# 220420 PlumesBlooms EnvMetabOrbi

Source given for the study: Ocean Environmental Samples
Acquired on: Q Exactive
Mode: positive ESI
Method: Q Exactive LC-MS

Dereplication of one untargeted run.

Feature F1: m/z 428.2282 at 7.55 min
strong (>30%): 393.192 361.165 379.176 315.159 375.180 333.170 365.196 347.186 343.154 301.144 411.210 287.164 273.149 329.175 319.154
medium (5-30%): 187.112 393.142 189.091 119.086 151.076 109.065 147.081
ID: C21H34NO8+; most likely C21H30O8 as [M+NH4]+. No structure assigned. Estimated probability 0.94.
Peaks: m/z 109.065 C7H9O+ | m/z 119.086 C9H11+ | m/z 147.081 C10H11O+ | m/z 151.076 C9H11O2+ | m/z 187.112 C13H15O+ | m/z 189.091 C12H13O2+ | m/z 287.164 C18H23O3+ | m/z 301.144 C18H21O4+ | m/z 315.159 C19H23O4+ | m/z 319.154 C18H23O5+ | m/z 329.175 C20H25O4+ (loss of CH9NO4) | m/z 333.170 C19H25O5+ (loss of C2H9NO3) | m/z 343.154 C20H23O5+ (loss of CH11NO3) | m/z 347.186 C20H27O5+ (loss of CH7NO3) | m/z 361.165 C20H25O6+ (loss of CH9NO2) | m/z 365.196 C20H29O6+ (loss of CH5NO2) | m/z 375.180 C21H27O6+ (loss of 2 H2O + NH3) | m/z 379.176 C20H27O7+ (loss of CH7NO) | m/z 393.192 C21H29O7+ (loss of H2O + NH3)

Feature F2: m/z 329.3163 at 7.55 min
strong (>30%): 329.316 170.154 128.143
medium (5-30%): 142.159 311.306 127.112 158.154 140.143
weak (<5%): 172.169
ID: The ion is C19H41N2O2+. Estimated probability 0.96.
Peaks: m/z 127.112 C8H15O+ | m/z 128.143 C8H18N+ | m/z 140.143 C9H18N+ | m/z 142.159 C9H20N+ | m/z 158.154 C9H20NO+ | m/z 170.154 C10H20NO+ | m/z 172.169 C10H22NO+ | m/z 311.306 C19H39N2O+ (loss of H2O) | m/z 329.316 C19H41N2O2+ precursor

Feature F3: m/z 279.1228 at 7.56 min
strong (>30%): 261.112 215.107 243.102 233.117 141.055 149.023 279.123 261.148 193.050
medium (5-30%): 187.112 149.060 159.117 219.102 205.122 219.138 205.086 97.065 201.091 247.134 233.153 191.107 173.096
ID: The ion is C15H19O5+. Estimated probability 1.00.
Peaks: m/z 97.065 C6H9O+ | m/z 141.055 C7H9O3+ | m/z 149.023 C8H5O3+ | m/z 149.060 C9H9O2+ | m/z 159.117 C12H15+ | m/z 173.096 C12H13O+ | m/z 187.112 C13H15O+ (loss of C2H4O4) | m/z 191.107 C12H15O2+ (loss of C3H4O3) | m/z 193.050 C10H9O4+ (loss of C5H10O) | m/z 201.091 C13H13O2+ (loss of C2H6O3) | m/z 205.086 C12H13O3+ (loss of C3H6O2) | m/z 205.122 C13H17O2+ (loss of C2H2O3) | m/z 215.107 C14H15O2+ (loss of CH2O2 + H2O) | m/z 219.102 C13H15O3+ (loss of C2H4O2) | m/z 233.117 C14H17O3+ (loss of CH2O2) | m/z 243.102 C15H15O3+ (loss of 2 H2O) | m/z 261.112 C15H17O4+ (loss of H2O) | m/z 279.123 C15H19O5+ precursor

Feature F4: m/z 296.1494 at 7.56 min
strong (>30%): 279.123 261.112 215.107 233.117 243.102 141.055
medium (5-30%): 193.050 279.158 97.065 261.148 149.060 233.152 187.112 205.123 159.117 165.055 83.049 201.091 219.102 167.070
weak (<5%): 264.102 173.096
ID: C15H22NO5+; most likely C15H18O5 as [M+NH4]+. No structure assigned. Estimated probability 0.99.
Peaks: m/z 83.049 C5H7O+ | m/z 97.065 C6H9O+ | m/z 141.055 C7H9O3+ | m/z 149.060 C9H9O2+ | m/z 159.117 C12H15+ | m/z 165.055 C9H9O3+ | m/z 167.070 C9H11O3+ | m/z 173.096 C12H13O+ | m/z 187.112 C13H15O+ | m/z 193.050 C10H9O4+ | m/z 201.091 C13H13O2+ (loss of C2H9NO3) | m/z 205.123 C13H17O2+ (loss of C2H5NO3) | m/z 215.107 C14H15O2+ (loss of CH7NO3) | m/z 219.102 C13H15O3+ (loss of C2H7NO2) | m/z 233.117 C14H17O3+ (loss of CH5NO2) | m/z 243.102 C15H15O3+ (loss of 2 H2O + NH3) | m/z 261.112 C15H17O4+ (loss of H2O + NH3) | m/z 279.123 C15H19O5+ (loss of NH3)

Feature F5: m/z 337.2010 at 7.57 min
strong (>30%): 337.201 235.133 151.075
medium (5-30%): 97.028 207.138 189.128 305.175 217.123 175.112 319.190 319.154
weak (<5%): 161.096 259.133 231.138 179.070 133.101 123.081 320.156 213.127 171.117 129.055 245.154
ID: The ion is C19H29O5+. Estimated probability 1.00.
Peaks: m/z 97.028 C5H5O2+ | m/z 123.081 C8H11O+ | m/z 129.055 C6H9O3+ | m/z 133.101 C10H13+ | m/z 151.075 C9H11O2+ | m/z 161.096 C11H13O+ | m/z 171.117 C13H15+ | m/z 175.112 C12H15O+ | m/z 179.070 C10H11O3+ | m/z 189.128 C13H17O+ | m/z 207.138 C13H19O2+ | m/z 217.123 C14H17O2+ | m/z 231.138 C15H19O2+ | m/z 235.133 C14H19O3+ | m/z 245.154 C16H21O2+ (loss of C3H8O3) | m/z 259.133 C16H19O3+ (loss of C3H10O2) | m/z 305.175 C18H25O4+ (loss of CH4O) | m/z 319.190 C19H27O4+ (loss of H2O) | m/z 337.201 C19H29O5+ precursor

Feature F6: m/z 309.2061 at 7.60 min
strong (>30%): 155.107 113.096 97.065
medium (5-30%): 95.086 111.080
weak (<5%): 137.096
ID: The ion is C18H29O4+. Class: Organooxygen compounds. Estimated probability 0.99.
Peaks: m/z 95.086 C7H11+ | m/z 97.065 C6H9O+ | m/z 111.080 C7H11O+ | m/z 113.096 C7H13O+ | m/z 137.096 C9H13O+ | m/z 155.107 C9H15O2+

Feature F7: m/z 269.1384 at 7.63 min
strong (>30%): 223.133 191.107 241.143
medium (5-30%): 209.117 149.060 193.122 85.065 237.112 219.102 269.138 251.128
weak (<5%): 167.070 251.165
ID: The ion is C14H21O5+. Estimated probability 1.00.
Peaks: m/z 85.065 C5H9O+ | m/z 149.060 C9H9O2+ | m/z 167.070 C9H11O3+ | m/z 191.107 C12H15O2+ (loss of C2H6O3) | m/z 193.122 C12H17O2+ (loss of C2H4O3) | m/z 209.117 C12H17O3+ (loss of C2H4O2) | m/z 219.102 C13H15O3+ (loss of CH6O2) | m/z 223.133 C13H19O3+ (loss of CH2O2) | m/z 237.112 C13H17O4+ (loss of CH4O) | m/z 241.143 C13H21O4+ (loss of CO) | m/z 251.128 C14H19O4+ (loss of H2O) | m/z 269.138 C14H21O5+ precursor

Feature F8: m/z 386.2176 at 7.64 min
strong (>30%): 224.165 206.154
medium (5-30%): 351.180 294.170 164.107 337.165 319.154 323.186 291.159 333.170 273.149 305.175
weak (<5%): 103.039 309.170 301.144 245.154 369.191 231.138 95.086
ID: The ion is C19H32NO7+. Estimated probability 0.99.
Peaks: m/z 95.086 C7H11+ | m/z 103.039 C4H7O3+ | m/z 164.107 C10H14NO+ | m/z 206.154 C13H20NO+ | m/z 224.165 C13H22NO2+ | m/z 245.154 C16H21O2+ | m/z 273.149 C17H21O3+ | m/z 291.159 C17H23O4+ (loss of C2H9NO3) | m/z 294.170 C16H24NO4+ (loss of C3H8O3) | m/z 301.144 C18H21O4+ (loss of CH11NO3) | m/z 305.175 C18H25O4+ (loss of CH7NO3) | m/z 309.170 C17H25O5+ (loss of C2H7NO2) | m/z 319.154 C18H23O5+ (loss of CH9NO2) | m/z 323.186 C18H27O5+ (loss of CH5NO2) | m/z 333.170 C19H25O5+ (loss of 2 H2O + NH3) | m/z 337.165 C18H25O6+ (loss of CH7NO) | m/z 351.180 C19H27O6+ (loss of H2O + NH3) | m/z 369.191 C19H29O7+ (loss of NH3)

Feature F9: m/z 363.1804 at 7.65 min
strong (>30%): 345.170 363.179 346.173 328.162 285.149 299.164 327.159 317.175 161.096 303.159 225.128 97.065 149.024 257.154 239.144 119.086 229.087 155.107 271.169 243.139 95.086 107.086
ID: C20H27O6+; most likely C20H26O6 as [M+H]+. No structure assigned. Estimated probability 0.91.
Peaks: m/z 95.086 C7H11+ | m/z 97.065 C6H9O+ | m/z 107.086 C8H11+ | m/z 119.086 C9H11+ | m/z 149.024 C8H5O3+ | m/z 155.107 C9H15O2+ | m/z 161.096 C11H13O+ | m/z 225.128 C16H17O+ | m/z 229.087 C14H13O3+ | m/z 239.144 C17H19O+ | m/z 257.154 C17H21O2+ | m/z 271.169 C18H23O2+ (loss of C2H4O4) | m/z 285.149 C18H21O3+ (loss of C2H6O3) | m/z 299.164 C19H23O3+ (loss of CH2O2 + H2O) | m/z 303.159 C18H23O4+ (loss of C2H4O2) | m/z 317.175 C19H25O4+ (loss of CH2O2) | m/z 327.159 C20H23O4+ (loss of 2 H2O) | m/z 345.170 C20H25O5+ (loss of H2O) | m/z 363.179 C20H27O6+ precursor

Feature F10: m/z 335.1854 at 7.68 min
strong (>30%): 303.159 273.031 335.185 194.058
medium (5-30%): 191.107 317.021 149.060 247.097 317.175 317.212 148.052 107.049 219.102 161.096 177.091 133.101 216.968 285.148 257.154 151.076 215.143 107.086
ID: The ion is C19H27O5+. Estimated probability 0.98.
Peaks: m/z 107.049 C7H7O+ | m/z 107.086 C8H11+ | m/z 133.101 C10H13+ | m/z 148.052 C9H8O2+• | m/z 149.060 C9H9O2+ | m/z 151.076 C9H11O2+ | m/z 161.096 C11H13O+ | m/z 177.091 C11H13O2+ | m/z 191.107 C12H15O2+ | m/z 194.058 C10H10O4+• | m/z 215.143 C15H19O+ | m/z 219.102 C13H15O3+ | m/z 247.097 C14H15O4+ (loss of C5H12O) | m/z 257.154 C17H21O2+ (loss of C2H6O3) | m/z 285.148 C18H21O3+ (loss of CH6O2) | m/z 303.159 C18H23O4+ (loss of CH4O) | m/z 317.175 C19H25O4+ (loss of H2O) | m/z 335.185 C19H27O5+ precursor

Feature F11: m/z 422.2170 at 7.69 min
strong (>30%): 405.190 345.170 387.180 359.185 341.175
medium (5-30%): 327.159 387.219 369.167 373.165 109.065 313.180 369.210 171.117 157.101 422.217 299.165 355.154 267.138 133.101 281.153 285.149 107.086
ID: C22H32NO7+; most likely C22H28O7 as [M+NH4]+. No structure assigned. Estimated probability 0.93.
Peaks: m/z 107.086 C8H11+ | m/z 109.065 C7H9O+ | m/z 133.101 C10H13+ | m/z 157.101 C12H13+ | m/z 171.117 C13H15+ | m/z 281.153 C19H21O2+ | m/z 285.149 C18H21O3+ | m/z 299.165 C19H23O3+ | m/z 313.180 C20H25O3+ | m/z 327.159 C20H23O4+ (loss of C2H9NO3) | m/z 341.175 C21H25O4+ (loss of CH7NO3) | m/z 345.170 C20H25O5+ (loss of C2H7NO2) | m/z 355.154 C21H23O5+ (loss of CH9NO2) | m/z 359.185 C21H27O5+ (loss of CH5NO2) | m/z 373.165 C21H25O6+ (loss of CH7NO) | m/z 387.180 C22H27O6+ (loss of H2O + NH3) | m/z 405.190 C22H29O7+ (loss of NH3) | m/z 422.217 C22H32NO7+ precursor

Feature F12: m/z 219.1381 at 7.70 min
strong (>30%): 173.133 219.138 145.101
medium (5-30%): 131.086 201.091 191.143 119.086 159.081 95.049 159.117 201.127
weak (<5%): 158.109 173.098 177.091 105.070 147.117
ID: The ion is C14H19O2+. Estimated probability 1.00.
Peaks: m/z 95.049 C6H7O+ | m/z 105.070 C8H9+ | m/z 119.086 C9H11+ | m/z 131.086 C10H11+ (loss of C4H8O2) | m/z 145.101 C11H13+ (loss of C3H6O2) | m/z 147.117 C11H15+ (loss of C3H4O2) | m/z 159.081 C11H11O+ (loss of C3H8O) | m/z 159.117 C12H15+ (loss of C2H4O2) | m/z 173.133 C13H17+ (loss of CH2O2) | m/z 177.091 C11H13O2+ (loss of C3H6) | m/z 191.143 C13H19O+ (loss of CO) | m/z 201.127 C14H17O+ (loss of H2O) | m/z 219.138 C14H19O2+ precursor

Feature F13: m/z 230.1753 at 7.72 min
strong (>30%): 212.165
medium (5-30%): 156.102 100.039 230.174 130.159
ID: C12H24NO3+; most likely C12H23NO3 as [M+H]+. No structure assigned. Estimated probability 0.99.
Ranked candidates for C12H23NO3 [M+H]+: 4-(dibutylamino)-4-oxobutanoic acid, CCCCN(CCCC)C(=O)CCC(=O)O: 0.32 | 4-(octylamino)-4-oxobutanoic acid, CCCCCCCCNC(=O)CCC(=O)O: 0.04 | 4-[bis(2-methylpropyl)amino]-4-oxobutanoic acid, CC(C)CN(CC(C)C)C(=O)CCC(=O)O: 0.04 | none of these: 0.60
Peaks: m/z 100.039 C4H6NO2+ | m/z 130.159 C8H20N+ | m/z 156.102 C8H14NO2+ (loss of C4H10O) | m/z 212.165 C12H22NO2+ (loss of H2O) | m/z 230.174 C12H24NO3+ precursor

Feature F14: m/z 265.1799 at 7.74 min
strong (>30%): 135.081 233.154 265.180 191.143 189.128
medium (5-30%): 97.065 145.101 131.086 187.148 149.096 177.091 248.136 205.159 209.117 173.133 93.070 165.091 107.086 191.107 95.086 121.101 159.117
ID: C16H25O3+; most likely C16H24O3 as [M+H]+. No structure assigned. Estimated probability 0.74.
Peaks: m/z 93.070 C7H9+ | m/z 95.086 C7H11+ | m/z 97.065 C6H9O+ | m/z 107.086 C8H11+ | m/z 121.101 C9H13+ | m/z 131.086 C10H11+ | m/z 135.081 C9H11O+ | m/z 145.101 C11H13+ | m/z 149.096 C10H13O+ | m/z 159.117 C12H15+ | m/z 165.091 C10H13O2+ | m/z 173.133 C13H17+ (loss of C3H8O3) | m/z 177.091 C11H13O2+ (loss of C5H12O) | m/z 187.148 C14H19+ (loss of C2H6O3) | m/z 189.128 C13H17O+ (loss of C3H8O2) | m/z 191.107 C12H15O2+ (loss of C4H10O) | m/z 191.143 C13H19O+ (loss of C3H6O2) | m/z 205.159 C14H21O+ (loss of C2H4O2) | m/z 209.117 C12H17O3+ (loss of C4H8) | m/z 233.154 C15H21O2+ (loss of CH4O) | m/z 265.180 C16H25O3+ precursor

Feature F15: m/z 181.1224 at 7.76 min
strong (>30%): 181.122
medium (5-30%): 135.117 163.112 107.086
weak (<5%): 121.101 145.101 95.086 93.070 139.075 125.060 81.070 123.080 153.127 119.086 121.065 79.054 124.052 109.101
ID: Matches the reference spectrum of Dihydroactinidiolide. Formula C11H16O2, ion [M+H]+, structure C1CC(C)(C)C2=CC(=O)OC2(C)C1. Regioisomers cannot be ruled out by MS2.
Peaks: m/z 81.070 C6H9+ | m/z 93.070 C7H9+ (loss of C4H8O2) | m/z 95.086 C7H11+ (loss of C4H6O2) | m/z 107.086 C8H11+ (loss of C3H6O2) | m/z 109.101 C8H13+ (loss of C3H4O2) | m/z 119.086 C9H11+ (loss of C2H6O2) | m/z 121.101 C9H13+ (loss of C2H4O2) | m/z 123.080 C8H11O+ (loss of C3H6O) | m/z 125.060 C7H9O2+ (loss of C4H8) | m/z 135.117 C10H15+ (loss of CH2O2) | m/z 139.075 C8H11O2+ (loss of C3H6) | m/z 145.101 C11H13+ (loss of 2 H2O) | m/z 153.127 C10H17O+ (loss of CO) | m/z 163.112 C11H15O+ (loss of H2O) | m/z 181.122 C11H17O2+ precursor

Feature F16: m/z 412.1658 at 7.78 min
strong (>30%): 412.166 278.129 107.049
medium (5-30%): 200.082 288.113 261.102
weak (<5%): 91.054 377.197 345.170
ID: [M+H]+ of C25H21N3O3. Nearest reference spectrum Coelenteramide, c1ccccc1Cc1nc(-c2ccc(O)cc2)cnc1N=C(O)Cc1ccc(O)cc1; the fit is partial, so an isomer is as likely.
Peaks: m/z 91.054 C7H7+ | m/z 107.049 C7H7O+ | m/z 200.082 C11H10N3O+ | m/z 261.102 C17H13N2O+ | m/z 278.129 C17H16N3O+ | m/z 288.113 C18H14N3O+ | m/z 412.166 C25H22N3O3+ precursor

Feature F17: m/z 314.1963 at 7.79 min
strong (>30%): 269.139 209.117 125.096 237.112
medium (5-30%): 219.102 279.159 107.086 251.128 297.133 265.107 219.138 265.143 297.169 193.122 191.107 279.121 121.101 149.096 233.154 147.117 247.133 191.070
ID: The ion is C16H28NO5+. Estimated probability 1.00.
Peaks: m/z 107.086 C8H11+ | m/z 121.101 C9H13+ | m/z 125.096 C8H13O+ | m/z 147.117 C11H15+ | m/z 149.096 C10H13O+ | m/z 193.122 C12H17O2+ | m/z 209.117 C12H17O3+ | m/z 219.102 C13H15O3+ (loss of C3H13NO2) | m/z 219.138 C14H19O2+ (loss of C2H9NO3) | m/z 233.154 C15H21O2+ (loss of CH7NO3) | m/z 237.112 C13H17O4+ (loss of C3H11NO) | m/z 247.133 C15H19O3+ (loss of CH9NO2) | m/z 251.128 C14H19O4+ (loss of C2H9NO) | m/z 265.143 C15H21O4+ (loss of CH7NO) | m/z 269.139 C14H21O5+ (loss of C2H7N) | m/z 279.159 C16H23O4+ (loss of H2O + NH3) | m/z 297.169 C16H25O5+ (loss of NH3)

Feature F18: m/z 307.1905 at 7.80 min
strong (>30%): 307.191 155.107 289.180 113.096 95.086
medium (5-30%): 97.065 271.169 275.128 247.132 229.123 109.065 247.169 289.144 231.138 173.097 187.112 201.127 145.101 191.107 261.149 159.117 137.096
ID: The ion is C18H27O4+. Estimated probability 1.00.
Peaks: m/z 95.086 C7H11+ | m/z 97.065 C6H9O+ | m/z 109.065 C7H9O+ | m/z 113.096 C7H13O+ | m/z 137.096 C9H13O+ | m/z 145.101 C11H13+ | m/z 155.107 C9H15O2+ | m/z 159.117 C12H15+ | m/z 173.097 C12H13O+ | m/z 187.112 C13H15O+ | m/z 191.107 C12H15O2+ | m/z 201.127 C14H17O+ | m/z 229.123 C15H17O2+ (loss of C3H10O2) | m/z 231.138 C15H19O2+ (loss of C3H8O2) | m/z 247.132 C15H19O3+ (loss of C3H8O) | m/z 247.169 C16H23O2+ (loss of C2H4O2) | m/z 261.149 C16H21O3+ (loss of C2H6O) | m/z 271.169 C18H23O2+ (loss of 2 H2O) | m/z 289.180 C18H25O3+ (loss of H2O) | m/z 307.191 C18H27O4+ precursor

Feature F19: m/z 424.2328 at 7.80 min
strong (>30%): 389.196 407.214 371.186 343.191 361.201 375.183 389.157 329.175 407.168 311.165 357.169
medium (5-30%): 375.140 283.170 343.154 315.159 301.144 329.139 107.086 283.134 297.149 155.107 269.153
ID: C22H34NO7+; most likely C22H30O7 as [M+NH4]+. No structure assigned. Estimated probability 0.96.
Peaks: m/z 107.086 C8H11+ | m/z 155.107 C9H15O2+ | m/z 283.170 C19H23O2+ | m/z 297.149 C19H21O3+ | m/z 311.165 C20H23O3+ | m/z 315.159 C19H23O4+ | m/z 329.139 C19H21O5+ (loss of C3H13NO2) | m/z 329.175 C20H25O4+ (loss of C2H9NO3) | m/z 343.154 C20H23O5+ (loss of C2H11NO2) | m/z 343.191 C21H27O4+ (loss of CH7NO3) | m/z 357.169 C21H25O5+ (loss of CH9NO2) | m/z 361.201 C21H29O5+ (loss of CH5NO2) | m/z 371.186 C22H27O5+ (loss of 2 H2O + NH3) | m/z 389.196 C22H29O6+ (loss of H2O + NH3)

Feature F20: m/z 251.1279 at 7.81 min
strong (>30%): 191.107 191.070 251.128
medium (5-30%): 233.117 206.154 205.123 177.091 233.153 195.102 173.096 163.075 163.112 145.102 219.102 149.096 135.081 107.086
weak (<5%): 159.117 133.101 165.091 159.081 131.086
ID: The ion is C14H19O4+. Estimated probability 1.00.
Peaks: m/z 107.086 C8H11+ | m/z 131.086 C10H11+ | m/z 133.101 C10H13+ | m/z 135.081 C9H11O+ | m/z 145.102 C11H13+ | m/z 149.096 C10H13O+ | m/z 159.081 C11H11O+ (loss of C3H8O3) | m/z 159.117 C12H15+ (loss of C2H4O4) | m/z 163.075 C10H11O2+ (loss of C4H8O2) | m/z 163.112 C11H15O+ (loss of C3H4O3) | m/z 165.091 C10H13O2+ (loss of C4H6O2) | m/z 173.096 C12H13O+ (loss of C2H6O3) | m/z 177.091 C11H13O2+ (loss of C3H6O2) | m/z 191.070 C11H11O3+ (loss of C3H8O) | m/z 191.107 C12H15O2+ (loss of C2H4O2) | m/z 195.102 C11H15O3+ (loss of C3H4O) | m/z 205.123 C13H17O2+ (loss of CH2O2) | m/z 219.102 C13H15O3+ (loss of CH4O) | m/z 233.117 C14H17O3+ (loss of H2O) | m/z 251.128 C14H19O4+ precursor

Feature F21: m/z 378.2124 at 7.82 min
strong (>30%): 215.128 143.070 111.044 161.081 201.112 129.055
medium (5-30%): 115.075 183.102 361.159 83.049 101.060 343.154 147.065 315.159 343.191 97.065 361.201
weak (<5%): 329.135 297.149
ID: C17H32NO8+; most likely C17H28O8 as [M+NH4]+. No structure assigned. Estimated probability 0.98.
Ranked candidates for C17H28O8 [M+NH4]+: COC(=O)CCCCC(=O)OCCCCOC(=O)CCCCC(=O)O (in silico): 0.07 | O=C(O)CCCCCC(=O)OCCCCOC(=O)CCCCC(=O)O (in silico): 0.04 | none of these: 0.89
Peaks: m/z 83.049 C5H7O+ | m/z 97.065 C6H9O+ | m/z 101.060 C5H9O2+ | m/z 111.044 C6H7O2+ | m/z 115.075 C6H11O2+ | m/z 129.055 C6H9O3+ | m/z 143.070 C7H11O3+ | m/z 147.065 C6H11O4+ | m/z 161.081 C7H13O4+ | m/z 183.102 C10H15O3+ | m/z 201.112 C10H17O4+ | m/z 215.128 C11H19O4+

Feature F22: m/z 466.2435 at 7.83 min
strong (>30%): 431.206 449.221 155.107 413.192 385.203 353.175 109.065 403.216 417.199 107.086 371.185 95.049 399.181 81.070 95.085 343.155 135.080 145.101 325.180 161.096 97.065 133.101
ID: C24H36NO8+; most likely C24H32O8 as [M+NH4]+. No structure assigned. Estimated probability 0.97.
Peaks: m/z 81.070 C6H9+ | m/z 95.049 C6H7O+ | m/z 95.085 C7H11+ | m/z 97.065 C6H9O+ | m/z 107.086 C8H11+ | m/z 109.065 C7H9O+ | m/z 133.101 C10H13+ | m/z 135.080 C9H11O+ | m/z 145.101 C11H13+ | m/z 155.107 C9H15O2+ | m/z 161.096 C11H13O+ | m/z 325.180 C21H25O3+ | m/z 353.175 C22H25O4+ | m/z 371.185 C22H27O5+ (loss of C2H9NO3) | m/z 399.181 C23H27O6+ (loss of CH9NO2) | m/z 431.206 C24H31O7+ (loss of H2O + NH3)

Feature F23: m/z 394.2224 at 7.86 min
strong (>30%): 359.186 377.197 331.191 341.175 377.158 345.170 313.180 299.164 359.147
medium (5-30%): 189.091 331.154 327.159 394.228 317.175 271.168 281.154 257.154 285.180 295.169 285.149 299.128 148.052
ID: C21H32NO6+; most likely C21H28O6 as [M+NH4]+. No structure assigned. Estimated probability 0.98.
Peaks: m/z 148.052 C9H8O2+• | m/z 189.091 C12H13O2+ | m/z 257.154 C17H21O2+ | m/z 281.154 C19H21O2+ | m/z 285.149 C18H21O3+ | m/z 295.169 C20H23O2+ (loss of CH9NO4) | m/z 299.128 C18H19O4+ (loss of C3H13NO2) | m/z 299.164 C19H23O3+ (loss of C2H9NO3) | m/z 313.180 C20H25O3+ (loss of CH7NO3) | m/z 317.175 C19H25O4+ (loss of C2H7NO2) | m/z 327.159 C20H23O4+ (loss of CH9NO2) | m/z 331.154 C19H23O5+ (loss of C2H9NO) | m/z 331.191 C20H27O4+ (loss of CH5NO2) | m/z 341.175 C21H25O4+ (loss of 2 H2O + NH3) | m/z 345.170 C20H25O5+ (loss of CH7NO) | m/z 359.186 C21H27O5+ (loss of H2O + NH3) | m/z 377.197 C21H29O6+ (loss of NH3)

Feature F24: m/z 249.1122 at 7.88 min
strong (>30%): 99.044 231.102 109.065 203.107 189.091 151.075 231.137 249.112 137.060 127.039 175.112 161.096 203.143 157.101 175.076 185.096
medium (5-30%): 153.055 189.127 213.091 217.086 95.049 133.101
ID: The ion is C14H17O4+. Estimated probability 1.00.
Peaks: m/z 95.049 C6H7O+ | m/z 99.044 C5H7O2+ | m/z 109.065 C7H9O+ | m/z 127.039 C6H7O3+ | m/z 133.101 C10H13+ | m/z 137.060 C8H9O2+ | m/z 151.075 C9H11O2+ (loss of C5H6O2) | m/z 153.055 C8H9O3+ (loss of C6H8O) | m/z 157.101 C12H13+ (loss of C2H4O4) | m/z 161.096 C11H13O+ (loss of C3H4O3) | m/z 175.076 C11H11O2+ (loss of C3H6O2) | m/z 175.112 C12H15O+ (loss of C2H2O3) | m/z 185.096 C13H13O+ (loss of CH2O2 + H2O) | m/z 189.091 C12H13O2+ (loss of C2H4O2) | m/z 203.107 C13H15O2+ (loss of CH2O2) | m/z 213.091 C14H13O2+ (loss of 2 H2O) | m/z 217.086 C13H13O3+ (loss of CH4O) | m/z 231.102 C14H15O3+ (loss of H2O) | m/z 249.112 C14H17O4+ precursor

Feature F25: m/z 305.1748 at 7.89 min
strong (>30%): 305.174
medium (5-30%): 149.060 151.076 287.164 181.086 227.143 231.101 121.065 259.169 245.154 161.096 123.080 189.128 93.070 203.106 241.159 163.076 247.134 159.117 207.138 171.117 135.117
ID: The ion is C18H25O4+. Estimated probability 0.99.
Peaks: m/z 93.070 C7H9+ | m/z 121.065 C8H9O+ | m/z 123.080 C8H11O+ | m/z 135.117 C10H15+ | m/z 149.060 C9H9O2+ | m/z 151.076 C9H11O2+ | m/z 159.117 C12H15+ | m/z 161.096 C11H13O+ | m/z 163.076 C10H11O2+ | m/z 171.117 C13H15+ | m/z 181.086 C10H13O3+ | m/z 189.128 C13H17O+ | m/z 203.106 C13H15O2+ | m/z 207.138 C13H19O2+ (loss of C5H6O2) | m/z 227.143 C16H19O+ (loss of C2H6O3) | m/z 231.101 C14H15O3+ (loss of C4H10O) | m/z 241.159 C17H21O+ (loss of CH2O2 + H2O) | m/z 245.154 C16H21O2+ (loss of C2H4O2) | m/z 247.134 C15H19O3+ (loss of C3H6O) | m/z 259.169 C17H23O2+ (loss of CH2O2) | m/z 287.164 C18H23O3+ (loss of H2O) | m/z 305.174 C18H25O4+ precursor
